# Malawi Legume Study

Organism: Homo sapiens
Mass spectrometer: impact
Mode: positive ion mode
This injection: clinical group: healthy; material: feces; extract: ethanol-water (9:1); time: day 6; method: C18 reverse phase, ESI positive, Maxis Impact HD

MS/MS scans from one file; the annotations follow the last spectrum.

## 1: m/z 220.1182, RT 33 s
85.0627 1, 90.0237 1, 90.0550 34 C3H8NO2+, 95.0477 1 C6H7O+
98.0233 6 C4H4NO2+, 100.0379 2 C4H6NO2+, 103.0733 2 C5H11O2+, 104.0781 1
105.0380 1, 107.0498 1, 116.0350 6 C4H6NO3+, 122.0576 11
124.0771 6 C7H10NO+, 132.1016 4, 132.9682 1, 136.0728 1
136.9918 1, 140.0608 2, 142.0876 7 C7H12NO2+, 160.0979 2 C7H14NO3+
166.0017 1, 167.9974 1, 168.0865 1, 174.0255 2
174.1152 2, 175.0833 3, 184.0534 1, 184.0968 11 C9H14NO3+
193.0503 1, 202.1083 23 C9H16NO4+, 203.1040 2, 204.0993 1
211.0538 1, 216.0148 1, 217.9939 1, 220.1184 100 precursor
## 2: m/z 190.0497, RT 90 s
105.0692 5, 116.0496 6 C8H6N+, 121.1019 14, 121.9828 8
131.0052 14, 134.0620 6, 134.0946 7, 143.9901 8
144.0418 15, 148.0378 6 C8H6NO2+, 156.9378 8, 161.0190 5
162.0056 7, 162.0305 6, 162.0559 100 C9H8NO2+, 163.0621 5
167.0274 7, 171.0340 5, 172.0394 5 C10H6NO2+, 178.9908 5
183.9443 5
## 3: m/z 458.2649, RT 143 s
113.1128 1, 123.0434 3 C7H7O2+, 136.0707 2 C3H10N3O3+, 147.0394 1 C4H7N2O4+
149.0595 2 C9H9O2+, 163.0393 1 C9H7O3+, 165.0536 4 C9H9O3+, 205.1322 1 C12H17N2O+
206.1182 15 C12H16NO2+, 207.1202 4, 220.1296 2 C8H18N3O4+, 221.1342 3 C17H17+
222.1117 29 C12H16NO3+, 223.1160 3, 223.1478 3 C17H19+, 236.1284 3 C13H18NO3+
239.1424 1 C17H19O+, 262.0570 1, 276.2062 3 C16H26N3O+, 277.1886 4 C16H25N2O2+
292.2019 3 C16H26N3O2+, 293.1828 3 C16H25N2O3+, 297.0674 2, 310.2080 5
315.1355 5, 316.1399 1, 317.0480 1, 391.0245 1
399.0815 2, 400.1218 1, 415.1714 1, 428.2157 3 C23H30N3O5+
441.2419 3 C25H33N2O5+, 456.2147 3, 456.2519 6, 458.2656 100 precursor
## 4: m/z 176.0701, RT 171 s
91.0529 5 C7H7+, 102.9506 6, 106.9929 5, 130.0654 100 C9H8N+
131.0686 18, 132.0811 4 C9H10N+, 133.9298 4, 149.0091 8
150.0163 5, 153.0912 3, 154.0079 3, 167.0195 3
170.9817 4, 174.0776 3, 176.0694 51 precursor
## 5: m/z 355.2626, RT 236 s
93.0713 3 C7H9+, 95.0878 4, 108.0822 2, 119.0849 3 C9H11+
121.0997 4 C9H13+, 131.0851 2 C10H11+, 133.1000 3 C10H13+, 135.1165 2 C10H15+
143.0861 3 C11H11+, 145.0993 5 C11H13+, 147.1179 4 C11H15+, 149.1336 2 C11H17+
157.0999 2 C12H13+, 159.1181 3 C12H15+, 161.1319 3 C12H17+, 163.1490 2 C12H19+
167.1066 2 C10H15O2+, 173.1347 3, 175.1446 3, 181.1180 2
185.1344 4 C14H17+, 187.1516 2, 201.1696 3, 213.1640 8 C16H21+
214.1699 4, 215.1786 4 C16H23+, 241.1940 3 C18H25+, 245.1520 2 C16H21O2+
247.1717 4 C16H23O2+, 253.1949 2 C19H25+, 273.1828 3 C18H25O2+, 287.1991 2 C19H27O2+
299.2031 2 C20H27O2+, 337.2515 2 C24H33O+, 343.1649 4, 355.2634 100 precursor
## 6: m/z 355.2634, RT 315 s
79.0516 15, 81.0677 22, 93.0695 13 C7H9+, 95.0855 51 C7H11+
107.0898 19, 109.1024 23 C8H13+, 119.0856 33 C9H11+, 121.1033 27
127.0736 15 C7H11O2+, 133.1021 70 C10H13+, 135.1170 64 C10H15+, 145.1026 14 C11H13+
147.1167 29 C11H15+, 149.0960 12 C10H13O+, 149.1349 19, 153.0930 15
159.1177 15 C12H15+, 161.1341 52 C12H17+, 163.1462 27 C12H19+, 173.1339 12 C13H17+
175.1474 29 C13H19+, 181.1251 16, 189.1649 20 C14H21+, 193.1185 12
195.1398 28 C12H19O2+, 203.1797 14 C15H23+, 215.1807 100 C16H23+, 221.1542 22 C14H21O2+
229.1959 32 C17H25+, 235.1702 18 C15H23O2+, 247.1683 37 C16H23O2+, 261.1801 15
275.1956 19, 321.2594 23, 339.2673 16, 355.2614 40 precursor
## 7: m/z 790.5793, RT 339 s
99.0794 29 C6H11O+, 117.0913 57 C6H13O2+, 119.0971 30, 131.0647 39
135.0147 28, 167.0332 63 C8H7O4+, 168.0370 81, 175.1314 31 C9H19O3+
184.0742 100, 191.0202 28, 217.0179 34, 232.9236 33
239.1920 30, 247.1348 48, 259.1053 36, 262.9758 36
299.2614 28, 300.9332 36, 347.2076 34, 365.1020 29
371.2643 33, 382.1261 30, 459.1381 39, 559.0245 28
593.0835 33, 618.5725 31, 621.4073 28, 644.0121 35
645.3270 30, 661.2875 31, 673.3569 36, 674.9979 34
741.2263 29, 750.3186 31, 773.5792 43, 787.6523 65
## 8: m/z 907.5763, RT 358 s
239.2394 6 C16H31O+, 257.1590 6, 278.2939 5, 282.2704 6
287.0381 7, 299.1424 5, 313.2730 69, 314.2818 19 C22H36N+
339.0626 5, 341.1906 5, 369.0653 10, 375.0078 5
393.2401 13, 432.3009 10, 433.2342 9, 436.2834 17
437.2041 7, 454.2920 100, 455.2979 45, 455.4916 5 C29H63N2O+
456.3012 17, 488.9930 5, 525.0131 5, 535.0334 6
583.9611 8, 614.2953 8, 623.4404 8, 626.2052 6
630.3641 5, 690.4191 5, 692.0056 5, 739.9454 5
770.6529 5, 839.0883 8, 876.7916 6, 907.5755 11 precursor
## 9: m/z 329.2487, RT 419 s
81.0691 7 C6H9+, 93.0697 11 C7H9+, 95.0853 11 C7H11+, 97.1013 4 C7H13+
107.0826 6, 109.1009 5 C8H13+, 117.0714 6 C9H9+, 119.0837 8 C9H11+
125.1335 4 C9H17+, 133.0996 14 C10H13+, 135.0817 10 C9H11O+, 135.1175 12 C10H15+
147.1194 6, 149.0579 21 C9H9O2+, 149.1293 5, 159.1180 7 C12H15+
161.1317 5 C12H17+, 173.1312 4 C13H17+, 185.0988 4, 189.1571 4
197.1292 4, 199.1482 5 C15H19+, 201.1618 4 C15H21+, 207.1362 6 C13H19O2+
208.1441 4, 215.1860 7, 219.1374 8 C14H19O2+, 221.2271 5 C16H29+
231.1395 4 C15H19O2+, 233.1547 4 C15H21O2+, 239.2399 17, 293.2312 7
311.2339 10 C22H31O+, 312.2389 5, 313.2737 9, 329.2500 100 precursor
## 10: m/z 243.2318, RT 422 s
75.0457 7 C3H7O2+, 83.0839 8 C6H11+, 84.0906 2, 85.0663 4 C5H9O+
85.1021 23 C6H13+, 89.0622 9, 93.0669 3, 95.0848 8 C7H11+
97.0927 3, 97.1043 3, 99.0854 3, 101.0912 3
103.0745 7 C5H11O2+, 115.0784 3, 124.0605 2, 145.1196 4
153.1234 8, 157.1205 3 C9H17O2+, 173.1547 3 C10H21O2+, 177.1698 2
187.1708 3 C11H23O2+, 188.1722 2, 195.1751 2 C13H23O+, 207.1847 4
219.7645 4, 223.2063 2, 243.2318 100 precursor
## 11: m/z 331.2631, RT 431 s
81.0732 11, 95.0880 13, 109.1002 11 C8H13+, 121.1021 10 C9H13+
124.0840 6, 125.0939 6, 135.1156 13 C10H15+, 141.0963 13
147.1161 21 C11H15+, 148.0887 10, 149.0583 100 C9H9O2+, 151.1501 7
159.1187 7, 161.1344 8, 164.8747 10, 165.0960 9
169.0908 6, 175.1471 6 C13H19+, 181.0922 6, 181.1174 12
189.1455 10, 192.0701 7, 195.0661 6, 203.0558 8
207.1261 11, 217.2015 7, 217.2307 7, 218.8929 7
227.2431 8, 235.1811 6, 265.2141 7 C17H29O2+, 275.1953 6
285.2193 8 C20H29O+, 313.2538 8 C22H33O+, 329.1502 17, 331.2627 92 precursor
## 12: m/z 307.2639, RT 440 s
79.0536 9 C6H7+, 81.0698 36 C6H9+, 83.0870 9 C6H11+, 92.0556 7
93.0701 20 C7H9+, 95.0864 36 C7H11+, 96.0871 7, 97.1045 10
109.1021 19 C8H13+, 112.1163 6, 117.0686 5 C9H9+, 121.1036 5
123.1176 8 C9H15+, 131.0884 6, 133.1012 6 C10H13+, 139.1132 5 C9H15O+
149.1308 5 C11H17+, 151.0029 7, 151.1514 13, 152.1419 4
153.1220 9, 165.1633 9 C12H21+, 177.1278 7 C12H17O+, 179.1481 6
180.1484 4, 181.0898 5, 186.8811 7, 191.1817 5
193.1630 6, 195.1395 4 C12H19O2+, 209.1578 18, 223.1723 4
258.8661 5, 271.2443 5 C20H31+, 289.2592 9, 307.2638 100 precursor
## 13: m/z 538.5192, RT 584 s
135.1172 2, 147.0116 3, 236.2377 3, 252.2720 4
256.2629 4 C16H34NO+, 258.0046 3, 264.2689 100 C18H34N+, 265.2726 16
282.2836 33, 491.4996 3, 502.4904 6, 503.5018 4
520.4419 2, 520.5064 58 C34H66NO2+, 521.5139 21, 522.5248 3
## 14: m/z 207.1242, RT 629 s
81.0699 6 C6H9+, 122.1008 5, 123.0949 6, 124.0862 15 C6H10N3+
126.0918 8 C7H12NO+, 148.0876 29 C8H10N3+, 149.0768 6, 150.0638 17
161.1104 6, 165.1129 38 C8H13N4+, 166.0998 16, 167.0929 6 C7H11N4O+
189.1014 5, 190.0928 5, 207.1230 100 precursor

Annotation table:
1 (220.1182): [M+H]+ of C9H17NO5. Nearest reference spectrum pantothenic acid, CC(C)(CO)C(O)C(=O)NCCC(=O)O; the fit is partial, so an isomer is as likely. Belongs to Organooxygen compounds.
2 (190.0497): Likely formula C10H7NO3 ([M+H]+, ion C10H8NO3+).
3 (458.2649): Likely formula C25H35N3O5 ([M+H]+, ion C25H36N3O5+). Likely class: Phenols. (p = 0.91)
4 (176.0701): Likely formula C10H9NO2 ([M+H]+, ion C10H10NO2+). (p = 0.96)
5 (355.2626): Ion formula C24H35O2+; adduct and structure open. Possibly formed in the source. (p = 0.97)
6 (355.2634): Ion formula C24H35O2+; adduct and structure open. Likely class: Steroids and steroid derivatives. (p = 1.00)
7 (790.5793): [M+H]+ of PC O-38:7, C46H80NO7P (rule-based lipid annotation).
8 (907.5763): Ion formula C42H89N2O14P2+; adduct and structure open. Likely class: Glycerophospholipids. (p = 1.00)
9 (329.2487): Ion formula C22H33O2+; adduct and structure open. (p = 0.96)
10 (243.2318): Likely formula C15H30O2 ([M+H]+, ion C15H31O2+). Likely class: Fatty Acyls.
11 (331.2631): Ion formula C22H35O2+; adduct and structure open. (p = 0.94)
12 (307.2639): Ion formula C20H35O2+; adduct and structure open.
13 (538.5192): C34H67NO3, seen as [M+H]+: Cer 18:1;O2/16:0. Compound class: ceramide.
14 (207.1242): Ion formula C10H15N4O+; adduct and structure open. (p = 1.00)
